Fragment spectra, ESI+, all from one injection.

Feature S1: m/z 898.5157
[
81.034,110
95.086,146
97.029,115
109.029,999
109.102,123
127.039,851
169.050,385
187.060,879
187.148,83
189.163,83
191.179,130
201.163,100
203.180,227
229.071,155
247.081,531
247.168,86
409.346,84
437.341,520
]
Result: Likely formula C46H72O16 ([M+NH4]+, ion C46H76NO16+). Class: Prenol lipids. Elutes at 5.9 min.
Peak formulas, by exact mass: 81.034: C5H5O+ | 95.086: C7H11+ | 97.029: C5H5O2+ | 109.029: C6H5O2+ | 109.102: C8H13+ | 169.050: C8H9O4+ | 187.060: C8H11O5+ | 187.148: C14H19+ | 189.163: C14H21+ | 191.179: C14H23+ | 201.163: C15H21+ | 203.180: C15H23+ | 229.071: C10H13O6+ | 247.081: C10H15O7+ | 247.168: C16H23O2+ | 409.346: C29H45O+ | 437.341: C30H45O2+

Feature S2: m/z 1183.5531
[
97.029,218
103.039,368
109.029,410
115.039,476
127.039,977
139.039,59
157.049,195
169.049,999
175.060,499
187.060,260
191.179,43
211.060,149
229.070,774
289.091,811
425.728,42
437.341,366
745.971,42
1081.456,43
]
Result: Likely formula C56H88O25 ([M+Na]+, ion C56H88NaO25+). Class: Prenol lipids. This ion alone may not settle the call. Elutes at 6.2 min.
Peak formulas, by exact mass: 97.029: C5H5O2+ | 103.039: C4H7O3+ | 109.029: C6H5O2+ | 115.039: C5H7O3+ | 139.039: C7H7O3+ | 157.049: C7H9O4+ | 169.049: C8H9O4+ | 175.060: C7H11O5+ | 187.060: C8H11O5+ | 191.179: C14H23+ | 211.060: C10H11O5+ | 229.070: C10H13O6+ | 289.091: C12H17O8+

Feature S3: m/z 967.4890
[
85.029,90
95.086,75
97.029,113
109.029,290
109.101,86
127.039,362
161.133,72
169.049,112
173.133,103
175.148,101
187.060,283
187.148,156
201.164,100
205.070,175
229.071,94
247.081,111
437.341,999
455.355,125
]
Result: Ion formula C49H75O19+; adduct and structure open. Elutes at 5.9 min.
Peak formulas, by exact mass: 85.029: C4H5O2+ | 95.086: C7H11+ | 97.029: C5H5O2+ | 109.029: C6H5O2+ | 109.101: C8H13+ | 161.133: C12H17+ | 169.049: C8H9O4+ | 173.133: C13H17+ | 175.148: C13H19+ | 187.060: C8H11O5+ | 187.148: C14H19+ | 201.164: C15H21+ | 205.070: C8H13O6+ | 229.071: C10H13O6+ | 247.081: C10H15O7+ | 437.341: C30H45O2+ | 455.355: C30H47O3+

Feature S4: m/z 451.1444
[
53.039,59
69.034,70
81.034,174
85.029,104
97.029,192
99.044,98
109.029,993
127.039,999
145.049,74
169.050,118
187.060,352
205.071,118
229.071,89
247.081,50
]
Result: Ion formula C18H27O13+; adduct and structure open. Elutes at 6.0 min.
Peak formulas, by exact mass: 53.039: C4H5+ | 69.034: C4H5O+ | 81.034: C5H5O+ | 85.029: C4H5O2+ | 97.029: C5H5O2+ | 99.044: C5H7O2+ | 109.029: C6H5O2+ | 145.049: C6H9O4+ | 169.050: C8H9O4+ | 187.060: C8H11O5+ | 205.071: C8H13O6+ | 229.071: C10H13O6+ | 247.081: C10H15O7+

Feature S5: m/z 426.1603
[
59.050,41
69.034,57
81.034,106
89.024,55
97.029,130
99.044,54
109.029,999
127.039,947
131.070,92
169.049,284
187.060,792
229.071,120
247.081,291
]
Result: Likely formula C16H24O12 ([M+NH4]+, ion C16H28NO12+). Elutes at 6.0 min.
Peak formulas, by exact mass: 59.050: C3H7O+ | 69.034: C4H5O+ | 81.034: C5H5O+ | 89.024: C3H5O3+ | 97.029: C5H5O2+ | 99.044: C5H7O2+ | 109.029: C6H5O2+ | 131.070: C6H11O3+ | 169.049: C8H9O4+ | 187.060: C8H11O5+ | 229.071: C10H13O6+ (loss of C6H15NO6) | 247.081: C10H15O7+ (loss of C6H13NO5)

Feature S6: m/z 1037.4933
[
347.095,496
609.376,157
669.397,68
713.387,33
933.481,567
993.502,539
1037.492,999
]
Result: Likely formula C50H78O21 ([M+Na]+, ion C50H78NaO21+). Class: Prenol lipids. Elutes at 5.8 min.
Peak formulas, by exact mass: 347.095: C12H20NaO10+ | 713.387: C38H58NaO11+ | 993.502: C49H78NaO19+ (loss of CO2) | 1037.492: C50H78NaO21+ precursor

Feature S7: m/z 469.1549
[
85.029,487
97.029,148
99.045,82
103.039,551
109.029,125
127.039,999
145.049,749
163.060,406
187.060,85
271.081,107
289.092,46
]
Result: Ion formula C18H29O14+; adduct and structure open. Elutes at 5.7 min.
Peak formulas, by exact mass: 85.029: C4H5O2+ | 97.029: C5H5O2+ | 99.045: C5H7O2+ | 103.039: C4H7O3+ | 109.029: C6H5O2+ | 145.049: C6H9O4+ | 163.060: C6H11O5+ | 187.060: C8H11O5+ | 271.081: C12H15O7+ (loss of C6H14O7) | 289.092: C12H17O8+ (loss of C6H12O6)

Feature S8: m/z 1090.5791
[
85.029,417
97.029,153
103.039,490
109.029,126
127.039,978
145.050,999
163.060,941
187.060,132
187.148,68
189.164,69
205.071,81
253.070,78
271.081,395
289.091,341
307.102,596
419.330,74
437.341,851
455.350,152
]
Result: Likely formula C53H84O22 ([M+NH4]+, ion C53H88NO22+). Class: Prenol lipids. Elutes at 6.0 min.
Peak formulas, by exact mass: 85.029: C4H5O2+ | 97.029: C5H5O2+ | 103.039: C4H7O3+ | 109.029: C6H5O2+ | 145.050: C6H9O4+ | 163.060: C6H11O5+ | 187.060: C8H11O5+ | 187.148: C14H19+ | 189.164: C14H21+ | 205.071: C8H13O6+ | 253.070: C12H13O6+ | 271.081: C12H15O7+ | 289.091: C12H17O8+ | 307.102: C12H19O9+ | 419.330: C30H43O+ | 437.341: C30H45O2+ | 455.350: C30H47O3+

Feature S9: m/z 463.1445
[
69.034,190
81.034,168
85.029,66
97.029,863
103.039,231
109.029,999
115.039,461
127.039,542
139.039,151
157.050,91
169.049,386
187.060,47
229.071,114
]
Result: Ion formula C19H27O13+; adduct and structure open. Elutes at 6.2 min.
Peak formulas, by exact mass: 69.034: C4H5O+ | 81.034: C5H5O+ | 85.029: C4H5O2+ | 97.029: C5H5O2+ | 103.039: C4H7O3+ | 109.029: C6H5O2+ | 115.039: C5H7O3+ | 139.039: C7H7O3+ | 157.050: C7H9O4+ | 169.049: C8H9O4+ | 187.060: C8H11O5+ | 229.071: C10H13O6+

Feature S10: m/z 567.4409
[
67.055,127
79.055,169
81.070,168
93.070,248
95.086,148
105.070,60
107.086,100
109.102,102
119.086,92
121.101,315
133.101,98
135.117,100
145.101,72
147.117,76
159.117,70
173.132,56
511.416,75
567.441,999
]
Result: Ion formula C37H59O4+; adduct and structure open. Elutes at 7.5 min.
Peak formulas, by exact mass: 67.055: C5H7+ | 79.055: C6H7+ | 81.070: C6H9+ | 93.070: C7H9+ | 95.086: C7H11+ | 105.070: C8H9+ | 107.086: C8H11+ | 109.102: C8H13+ | 119.086: C9H11+ | 121.101: C9H13+ | 133.101: C10H13+ | 135.117: C10H15+ | 145.101: C11H13+ | 147.117: C11H15+ | 159.117: C12H15+ | 173.132: C13H17+ | 511.416: C34H55O3+ (loss of C3H4O) | 567.441: C37H59O4+ precursor

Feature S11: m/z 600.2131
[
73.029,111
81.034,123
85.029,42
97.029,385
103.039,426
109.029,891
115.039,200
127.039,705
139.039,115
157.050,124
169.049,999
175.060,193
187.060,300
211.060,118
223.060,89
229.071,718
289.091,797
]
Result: Ion formula C23H38NO17+; adduct and structure open. Elutes at 5.9 min.
Peak formulas, by exact mass: 73.029: C3H5O2+ | 81.034: C5H5O+ | 85.029: C4H5O2+ | 97.029: C5H5O2+ | 103.039: C4H7O3+ | 109.029: C6H5O2+ | 115.039: C5H7O3+ | 139.039: C7H7O3+ | 157.050: C7H9O4+ | 169.049: C8H9O4+ | 175.060: C7H11O5+ | 187.060: C8H11O5+ | 211.060: C10H11O5+ | 223.060: C11H11O5+ | 229.071: C10H13O6+ | 289.091: C12H17O8+

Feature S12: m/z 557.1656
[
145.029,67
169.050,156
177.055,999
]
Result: Ion formula C28H29O12+; adduct and structure open. Class: Cinnamic acids and derivatives. Elutes at 6.8 min.
Peak formulas, by exact mass: 145.029: C9H5O2+ | 169.050: C8H9O4+ | 177.055: C10H9O3+

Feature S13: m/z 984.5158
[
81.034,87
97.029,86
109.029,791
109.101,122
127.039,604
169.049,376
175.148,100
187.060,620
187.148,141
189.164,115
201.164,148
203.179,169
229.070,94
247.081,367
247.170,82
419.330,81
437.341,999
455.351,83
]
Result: Likely formula C49H74O19 ([M+NH4]+, ion C49H78NO19+). Elutes at 5.9 min.
Peak formulas, by exact mass: 81.034: C5H5O+ | 97.029: C5H5O2+ | 109.029: C6H5O2+ | 109.101: C8H13+ | 169.049: C8H9O4+ | 175.148: C13H19+ | 187.060: C8H11O5+ | 187.148: C14H19+ | 189.164: C14H21+ | 201.164: C15H21+ | 203.179: C15H23+ | 229.070: C10H13O6+ | 247.081: C10H15O7+ | 247.170: C16H23O2+ | 419.330: C30H43O+ | 437.341: C30H45O2+ | 455.351: C30H47O3+

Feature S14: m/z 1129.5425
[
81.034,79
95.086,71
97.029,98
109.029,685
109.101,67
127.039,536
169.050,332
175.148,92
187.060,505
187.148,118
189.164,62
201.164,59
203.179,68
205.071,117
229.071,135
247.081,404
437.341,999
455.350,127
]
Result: Ion formula C55H85O24+; adduct and structure open. Class: Prenol lipids. Elutes at 5.9 min.
Peak formulas, by exact mass: 81.034: C5H5O+ | 95.086: C7H11+ | 97.029: C5H5O2+ | 109.029: C6H5O2+ | 109.101: C8H13+ | 169.050: C8H9O4+ | 175.148: C13H19+ | 187.060: C8H11O5+ | 187.148: C14H19+ | 189.164: C14H21+ | 201.164: C15H21+ | 203.179: C15H23+ | 205.071: C8H13O6+ | 229.071: C10H13O6+ | 247.081: C10H15O7+ | 437.341: C30H45O2+ | 455.350: C30H47O3+

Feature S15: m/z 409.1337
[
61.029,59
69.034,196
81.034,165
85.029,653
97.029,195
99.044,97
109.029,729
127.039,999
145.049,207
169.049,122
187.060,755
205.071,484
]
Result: Ion formula C16H25O12+; adduct and structure open. Elutes at 6.1 min.
Peak formulas, by exact mass: 61.029: C2H5O2+ | 69.034: C4H5O+ | 81.034: C5H5O+ | 85.029: C4H5O2+ | 97.029: C5H5O2+ | 99.044: C5H7O2+ | 109.029: C6H5O2+ | 145.049: C6H9O4+ | 169.049: C8H9O4+ | 187.060: C8H11O5+ | 205.071: C8H13O6+

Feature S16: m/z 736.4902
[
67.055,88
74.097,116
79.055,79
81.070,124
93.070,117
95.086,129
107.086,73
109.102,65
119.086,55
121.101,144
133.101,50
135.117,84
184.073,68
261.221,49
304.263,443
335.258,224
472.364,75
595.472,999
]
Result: Ion formula C41H71NO8P+; adduct and structure open. Class: Glycerophospholipids. Elutes at 7.7 min.
Peak formulas, by exact mass: 67.055: C5H7+ | 74.097: C4H12N+ | 79.055: C6H7+ | 81.070: C6H9+ | 93.070: C7H9+ | 95.086: C7H11+ | 107.086: C8H11+ | 109.102: C8H13+ | 119.086: C9H11+ | 121.101: C9H13+ | 133.101: C10H13+ | 135.117: C10H15+ | 184.073: C5H15NO4P+ | 261.221: C18H29O+ | 304.263: C20H34NO+ | 335.258: C21H35O3+ | 595.472: C39H63O4+ (loss of C2H8NO4P)

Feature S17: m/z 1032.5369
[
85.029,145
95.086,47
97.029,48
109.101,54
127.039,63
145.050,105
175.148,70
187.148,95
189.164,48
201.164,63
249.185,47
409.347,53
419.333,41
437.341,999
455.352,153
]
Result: Likely formula C50H78O21 ([M+NH4]+, ion C50H82NO21+). Class: Prenol lipids. Elutes at 5.9 min.
Peak formulas, by exact mass: 85.029: C4H5O2+ | 95.086: C7H11+ | 97.029: C5H5O2+ | 109.101: C8H13+ | 145.050: C6H9O4+ | 175.148: C13H19+ | 187.148: C14H19+ | 189.164: C14H21+ | 201.164: C15H21+ | 249.185: C16H25O2+ | 409.347: C29H45O+ | 419.333: C30H43O+ | 437.341: C30H45O2+ | 455.352: C30H47O3+

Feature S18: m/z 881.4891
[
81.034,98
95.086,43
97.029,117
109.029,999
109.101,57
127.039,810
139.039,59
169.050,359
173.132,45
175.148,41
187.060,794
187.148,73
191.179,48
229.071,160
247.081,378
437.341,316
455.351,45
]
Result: Ion formula C46H73O16+; adduct and structure open. Class: Prenol lipids. Elutes at 5.9 min.
Peak formulas, by exact mass: 81.034: C5H5O+ | 95.086: C7H11+ | 97.029: C5H5O2+ | 109.029: C6H5O2+ | 109.101: C8H13+ | 139.039: C7H7O3+ | 169.050: C8H9O4+ | 173.132: C13H17+ | 175.148: C13H19+ | 187.060: C8H11O5+ | 187.148: C14H19+ | 191.179: C14H23+ | 229.071: C10H13O6+ | 247.081: C10H15O7+ | 437.341: C30H45O2+ | 455.351: C30H47O3+

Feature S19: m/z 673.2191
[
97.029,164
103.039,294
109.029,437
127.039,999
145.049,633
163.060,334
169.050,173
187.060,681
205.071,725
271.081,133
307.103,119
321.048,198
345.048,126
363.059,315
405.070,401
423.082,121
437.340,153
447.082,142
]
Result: Ion formula C26H41O20+; adduct and structure open. Elutes at 5.7 min.
Peak formulas, by exact mass: 97.029: C5H5O2+ | 103.039: C4H7O3+ | 109.029: C6H5O2+ | 145.049: C6H9O4+ | 163.060: C6H11O5+ | 169.050: C8H9O4+ | 187.060: C8H11O5+ | 205.071: C8H13O6+ | 271.081: C12H15O7+ | 307.103: C12H19O9+ | 447.082: C10H23O19+

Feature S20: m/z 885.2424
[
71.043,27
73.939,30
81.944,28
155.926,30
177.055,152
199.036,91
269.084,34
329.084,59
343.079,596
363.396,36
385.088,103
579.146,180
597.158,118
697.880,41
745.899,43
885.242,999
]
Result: COc1cc(C=CC(=O)OCC2OC(COC(C)=O)(OC3OC(COC(C)=O)C(OC(C)=O)C(O)C3OC(C)=O)C(OC(=O)C=Cc3ccc(O)c(OC)c3)C2O)ccc1O or a close isomer (C40H46O21, [M+Na]+). Class: Carboxylic acids and derivatives. Elutes at 6.8 min.
Candidates for C40H46O21 [M+Na]+, with the chance of each: COc1cc(C=CC(=O)OCC2OC(COC(C)=O)(OC3OC(COC(C)=O)C(OC(C)=O)C(O)C3OC(C)=O)C(OC(=O)C=Cc3ccc(O)c(OC)c3)C2O)ccc1O, p=0.17 | COc1cc(C=CC(=O)OCC2OC(COC(C)=O)(OC3OC(COC(C)=O)C(O)C(OC(C)=O)C3OC(C)=O)C(OC(=O)C=Cc3ccc(O)c(OC)c3)C2O)ccc1O, p=0.10 | COc1cc(C=CC(=O)OCC2OC(COC(C)=O)(OC3OC(COC(C)=O)C(OC(C)=O)C(OC(C)=O)C3O)C(OC(=O)C=Cc3ccc(O)c(OC)c3)C2O)ccc1O, p=0.06 | COc1cc(C=CC(=O)OCC2OC(CO)(OC3OC(COC(C)=O)C(OC(C)=O)C(O)C3OC(C)=O)C(OC(=O)C=Cc3ccc(OC(C)=O)c(OC)c3)C2O)ccc1O (in silico), p=0.04 | not listed, p=0.63
Peak formulas, by exact mass: 177.055: C10H9O3+ | 199.036: C10H8NaO3+ | 329.084: C12H18NaO9+ | 343.079: C16H16NaO7+ | 579.146: C28H28NaO12+ | 885.242: C40H46NaO21+ precursor

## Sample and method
Organism: Ananas comosus
Acquired on: Orbitrap Fusion
Setting: botanical garden, adult live plants
Material: leaf
Title: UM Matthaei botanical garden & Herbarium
Tags: Plant peptides
Accession: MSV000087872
